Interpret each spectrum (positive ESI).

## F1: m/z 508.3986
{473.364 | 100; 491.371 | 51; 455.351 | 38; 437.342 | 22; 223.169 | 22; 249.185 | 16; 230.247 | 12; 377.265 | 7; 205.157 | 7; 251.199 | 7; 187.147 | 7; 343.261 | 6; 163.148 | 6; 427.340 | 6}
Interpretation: Likely formula C30H50O5 ([M+NH4]+, ion C30H54NO5+). Retention time: 0.8 min.
Peaks:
  163.148 C12H19+
  223.169 C14H23O2+
  230.247 C14H32NO+
  249.185 C16H25O2+
  427.340 C25H47O5+ loss of C5H7N
  437.342 C30H45O2+ loss of H9NO3
  455.351 C30H47O3+ loss of 2 H2O + NH3
  473.364 C30H49O4+ loss of H2O + NH3

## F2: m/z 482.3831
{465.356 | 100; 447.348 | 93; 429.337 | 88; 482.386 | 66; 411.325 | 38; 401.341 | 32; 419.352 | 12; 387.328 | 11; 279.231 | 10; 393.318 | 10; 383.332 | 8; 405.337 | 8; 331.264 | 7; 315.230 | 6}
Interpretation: Level 3: related to the [M+NH4]+ ion of cholestan-6-oxo-3,5-diol (LMST01010126), CC(C)CCCC(C)C1CCC2C3CC(=O)C4(O)CC(O)CCC4(C)C3CCC12C, with +CH2O2 (+46.0055 Da). Ion C28H52NO5+, neutral C28H48O5. Treat the relationship as a lead only. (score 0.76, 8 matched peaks). Retention time: 0.9 min.
Peaks:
  383.332 C27H43O+ loss of CH9NO4
  401.341 C27H45O2+ loss of CH7NO3
  411.325 C28H43O2+ loss of H9NO3
  419.352 C27H47O3+ loss of CH5NO2
  429.337 C28H45O3+ loss of 2 H2O + NH3
  447.348 C28H47O4+ loss of H2O + NH3
  465.356 C28H49O5+ loss of NH3
  482.386 C28H52NO5+ (precursor)

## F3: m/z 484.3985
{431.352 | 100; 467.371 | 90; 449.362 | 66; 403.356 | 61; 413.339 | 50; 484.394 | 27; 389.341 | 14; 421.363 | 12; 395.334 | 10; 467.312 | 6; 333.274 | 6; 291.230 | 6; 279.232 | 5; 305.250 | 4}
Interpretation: Ion formula probably C28H54NO5+. Retention time: 1.0 min.
Peaks:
  279.232 C18H31O2+
  389.341 C26H45O2+ loss of C2H9NO3
  395.334 C28H43O+ loss of H11NO4
  403.356 C27H47O2+ loss of CH7NO3
  431.352 C28H47O3+ loss of 2 H2O + NH3
  449.362 C28H49O4+ loss of H2O + NH3
  467.371 C28H51O5+ loss of NH3

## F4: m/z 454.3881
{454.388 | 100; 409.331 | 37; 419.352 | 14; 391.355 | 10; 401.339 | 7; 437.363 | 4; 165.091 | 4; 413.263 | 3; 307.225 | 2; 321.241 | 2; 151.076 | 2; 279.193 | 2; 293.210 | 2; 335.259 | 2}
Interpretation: The ion is best explained as C27H52NO4+. Retention time: 2.0 min.
Peaks:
  151.076 C9H11O2+
  165.091 C10H13O2+
  391.355 C26H47O2+ loss of CH5NO2
  401.339 C27H45O2+ loss of 2 H2O + NH3
  409.331 C25H45O4+ loss of C2H7N
  419.352 C27H47O3+ loss of H2O + NH3
  437.363 C27H49O4+ loss of NH3
  454.388 C27H52NO4+ (precursor)

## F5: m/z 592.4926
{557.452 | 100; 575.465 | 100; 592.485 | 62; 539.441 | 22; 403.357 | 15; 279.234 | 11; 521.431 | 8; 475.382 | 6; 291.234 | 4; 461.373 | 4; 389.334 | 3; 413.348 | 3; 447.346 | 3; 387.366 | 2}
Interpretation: Unassigned. Retention time: 2.9 min.

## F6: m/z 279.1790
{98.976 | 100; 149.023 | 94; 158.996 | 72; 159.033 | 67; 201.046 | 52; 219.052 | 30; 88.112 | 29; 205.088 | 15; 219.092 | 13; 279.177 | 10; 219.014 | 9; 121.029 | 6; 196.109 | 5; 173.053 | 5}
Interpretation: Unassigned. Retention time: 3.4 min.

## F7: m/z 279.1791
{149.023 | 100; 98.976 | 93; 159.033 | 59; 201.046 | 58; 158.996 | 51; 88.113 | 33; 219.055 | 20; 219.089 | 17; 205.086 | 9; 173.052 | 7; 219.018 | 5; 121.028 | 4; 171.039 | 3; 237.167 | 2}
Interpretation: No confident match or formula. Retention time: 4.3 min.

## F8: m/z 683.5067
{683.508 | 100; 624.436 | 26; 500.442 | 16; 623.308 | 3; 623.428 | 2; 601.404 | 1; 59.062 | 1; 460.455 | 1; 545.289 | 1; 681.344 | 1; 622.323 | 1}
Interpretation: Likely formula C36H73N2O6P ([M+Na]+, ion C36H73N2NaO6P+). Likely class: Sphingolipids. Retention time: 4.6 min.
Peaks:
  624.436 C33H64NNaO6P+ loss of C3H9N
  683.508 C36H73N2NaO6P+ (precursor)

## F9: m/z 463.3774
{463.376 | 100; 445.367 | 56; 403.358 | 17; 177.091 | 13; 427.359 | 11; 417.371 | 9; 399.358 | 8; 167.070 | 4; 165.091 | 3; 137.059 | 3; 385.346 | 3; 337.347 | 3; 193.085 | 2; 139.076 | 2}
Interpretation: Likely formula C29H50O4 ([M+H]+, ion C29H51O4+). Retention time: 5.0 min.
Peaks:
  137.059 C8H9O2+
  139.076 C8H11O2+
  165.091 C10H13O2+
  167.070 C9H11O3+
  177.091 C11H13O2+
  337.347 C23H45O+ loss of C6H6O3
  385.346 C27H45O+ loss of C2H6O3
  403.358 C27H47O2+ loss of C2H4O2
  417.371 C28H49O2+ loss of CH2O2
  427.359 C29H47O2+ loss of 2 H2O
  445.367 C29H49O3+ loss of H2O
  463.376 C29H51O4+ (precursor)
Possible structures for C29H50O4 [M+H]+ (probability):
  12% CC1=C(C)C(=O)C2(CCC(C)(O)CCCC(C)CCCC(C)CCCC(C)C)OC2(C)C1=O
  11% Alpha-Tocospiro A, CC(=O)C1(O)C(C)=C(C)C(=O)C12CCC(C)(CCCC(C)CCCC(C)CCCC(C)C)O2
  11% CC1=C(CCC(C)(O)CCCC(C)CCCC(C)CCCC(C)C)C(=O)C2(C)OC2(C)C1=O
  5% CC(=O)C12OC(C)(CCCC(C)CCCC(C)CCCC(C)C)CCC1(O)C(=O)C(C)=C2C
  3% CC1=C2CCC(C)(CCCC(C)CCCC(C)CCCC(C)C)OC23OC3(C)C(C)(O)C1=O
  58% none of these

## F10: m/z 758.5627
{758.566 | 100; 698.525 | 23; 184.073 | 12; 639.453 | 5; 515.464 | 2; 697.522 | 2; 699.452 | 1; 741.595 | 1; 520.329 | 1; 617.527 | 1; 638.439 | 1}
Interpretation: [M+H]+ of PC 34:2, C42H80NO8P. Retention time: 5.1 min.
Peaks:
  184.073 C5H15NO4P+
  698.525 C40H75O7P+•
  758.566 C42H81NO8P+ (precursor)

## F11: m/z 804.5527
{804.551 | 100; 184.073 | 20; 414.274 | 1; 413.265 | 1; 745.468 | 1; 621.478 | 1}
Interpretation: Fragments are those of a phosphatidylcholine. Mass fits PC 38:7, C46H78NO8P, as [M+H]+. Only the total of carbons and double bonds is known. Retention time: 5.4 min.
Peaks:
  184.073 C5H15NO4P+
  413.265 C19H42O7P+
  804.551 C46H79NO8P+ (precursor)

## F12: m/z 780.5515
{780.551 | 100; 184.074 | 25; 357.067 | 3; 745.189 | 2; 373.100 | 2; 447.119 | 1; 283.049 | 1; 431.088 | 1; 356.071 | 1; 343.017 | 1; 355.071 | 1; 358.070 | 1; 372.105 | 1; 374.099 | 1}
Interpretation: Lipid: PC 36:5 (C44H78NO8P, [M+H]+). Retention time: 5.5 min.
Peaks:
  184.074 C5H15NO4P+
  780.551 C44H79NO8P+ (precursor)

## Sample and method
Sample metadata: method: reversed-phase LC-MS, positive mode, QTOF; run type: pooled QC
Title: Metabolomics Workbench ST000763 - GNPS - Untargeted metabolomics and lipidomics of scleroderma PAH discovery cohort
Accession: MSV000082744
